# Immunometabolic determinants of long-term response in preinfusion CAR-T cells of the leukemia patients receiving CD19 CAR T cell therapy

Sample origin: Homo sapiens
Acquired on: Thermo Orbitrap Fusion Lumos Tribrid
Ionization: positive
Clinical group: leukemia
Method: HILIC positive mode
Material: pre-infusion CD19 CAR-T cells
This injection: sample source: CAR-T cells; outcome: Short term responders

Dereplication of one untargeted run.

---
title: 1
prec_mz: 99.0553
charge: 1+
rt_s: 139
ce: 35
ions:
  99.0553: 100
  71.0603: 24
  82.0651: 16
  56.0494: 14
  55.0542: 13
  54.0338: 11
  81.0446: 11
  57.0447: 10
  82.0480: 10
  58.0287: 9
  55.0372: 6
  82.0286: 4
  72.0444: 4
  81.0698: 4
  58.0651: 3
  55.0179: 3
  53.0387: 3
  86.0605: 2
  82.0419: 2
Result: Composition C4H7N2O+; not identified further.
Peaks: 99.0553 C4H7N2O+ precursor; 82.0286 C4H4NO+ loss of NH3; 81.0446 C4H5N2+ loss of H2O; 72.0444 C3H6NO+ loss of HCN; 71.0603 C3H7N2+ loss of CO; 58.0287 C2H4NO+ loss of C2H3N; 57.0447 C2H5N2+ loss of C2H2O; 56.0494 C3H6N+ loss of HNCO; 55.0179 C3H3O+ loss of CH4N2; 54.0338 C3H4N+ loss of CH3NO

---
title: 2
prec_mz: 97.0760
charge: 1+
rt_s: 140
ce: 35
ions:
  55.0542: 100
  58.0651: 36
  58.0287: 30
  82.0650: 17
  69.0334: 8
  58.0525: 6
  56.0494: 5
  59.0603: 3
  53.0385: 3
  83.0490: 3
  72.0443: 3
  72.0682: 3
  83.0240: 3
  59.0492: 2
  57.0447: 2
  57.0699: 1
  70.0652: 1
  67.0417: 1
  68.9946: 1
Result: Composition C5H9N2+; not identified further.
Peaks: 58.0651 C3H8N+ loss of C2HN; 56.0494 C3H6N+ loss of C2H3N; 55.0542 C4H7+ loss of CH2N2

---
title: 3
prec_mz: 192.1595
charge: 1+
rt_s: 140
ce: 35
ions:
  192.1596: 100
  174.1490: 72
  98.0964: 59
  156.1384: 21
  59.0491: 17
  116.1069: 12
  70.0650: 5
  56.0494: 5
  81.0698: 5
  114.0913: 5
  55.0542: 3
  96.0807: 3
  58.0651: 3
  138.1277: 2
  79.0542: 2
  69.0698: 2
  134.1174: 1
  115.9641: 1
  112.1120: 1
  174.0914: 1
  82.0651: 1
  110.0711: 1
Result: Putatively Triisopropanolamine (C9H21NO3, [M+H]+): CC(O)CN(CC(C)O)CC(C)O.
Peaks: 192.1596 C9H22NO3+ precursor; 174.1490 C9H20NO2+ loss of H2O; 156.1384 C9H18NO+ loss of 2 H2O; 138.1277 C9H16N+ loss of 3 H2O; 116.1069 C6H14NO+ loss of C3H8O2; 114.0913 C6H12NO+ loss of C3H10O2; 112.1120 C7H14N+ loss of C2H8O3; 98.0964 C6H12N+ loss of C3H10O3; 96.0807 C6H10N+ loss of C3H12O3; 82.0651 C5H8N+; 81.0698 C6H9+; 79.0542 C6H7+; 70.0650 C4H8N+; 69.0698 C5H9+; 59.0491 C3H7O+; 58.0651 C3H8N+; 56.0494 C3H6N+; 55.0542 C4H7+

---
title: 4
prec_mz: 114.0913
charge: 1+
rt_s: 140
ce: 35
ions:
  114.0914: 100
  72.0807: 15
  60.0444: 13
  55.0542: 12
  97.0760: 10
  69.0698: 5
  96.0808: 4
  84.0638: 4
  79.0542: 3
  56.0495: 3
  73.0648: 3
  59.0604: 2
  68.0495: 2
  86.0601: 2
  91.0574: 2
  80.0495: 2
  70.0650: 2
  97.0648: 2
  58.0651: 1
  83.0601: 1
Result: Composition C6H12NO+; not identified further.
Peaks: 114.0914 C6H12NO+ precursor; 97.0648 C6H9O+ loss of NH3; 96.0808 C6H10N+ loss of H2O; 86.0601 C4H8NO+ loss of C2H4; 80.0495 C5H6N+ loss of CH6O; 79.0542 C6H7+ loss of H2O + NH3; 73.0648 C4H9O+ loss of C2H3N; 72.0807 C4H10N+ loss of C2H2O; 70.0650 C4H8N+ loss of C2H4O; 69.0698 C5H9+ loss of CH3NO; 68.0495 C4H6N+ loss of C2H6O; 60.0444 C2H6NO+ loss of C4H6; 58.0651 C3H8N+ loss of C3H4O; 56.0495 C3H6N+ loss of C3H6O; 55.0542 C4H7+ loss of C2H5NO

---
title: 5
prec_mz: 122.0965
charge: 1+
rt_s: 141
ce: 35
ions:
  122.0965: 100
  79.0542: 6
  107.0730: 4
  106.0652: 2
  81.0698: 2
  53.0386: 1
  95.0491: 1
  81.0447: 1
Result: Composition C8H12N+; not identified further. Class: Pyridines and derivatives.
Peaks: 122.0965 C8H12N+ precursor; 107.0730 C7H9N+•; 106.0652 C7H8N+ loss of CH4; 81.0698 C6H9+ loss of C2H3N; 79.0542 C6H7+ loss of C2H5N; 53.0386 C4H5+ loss of C4H7N
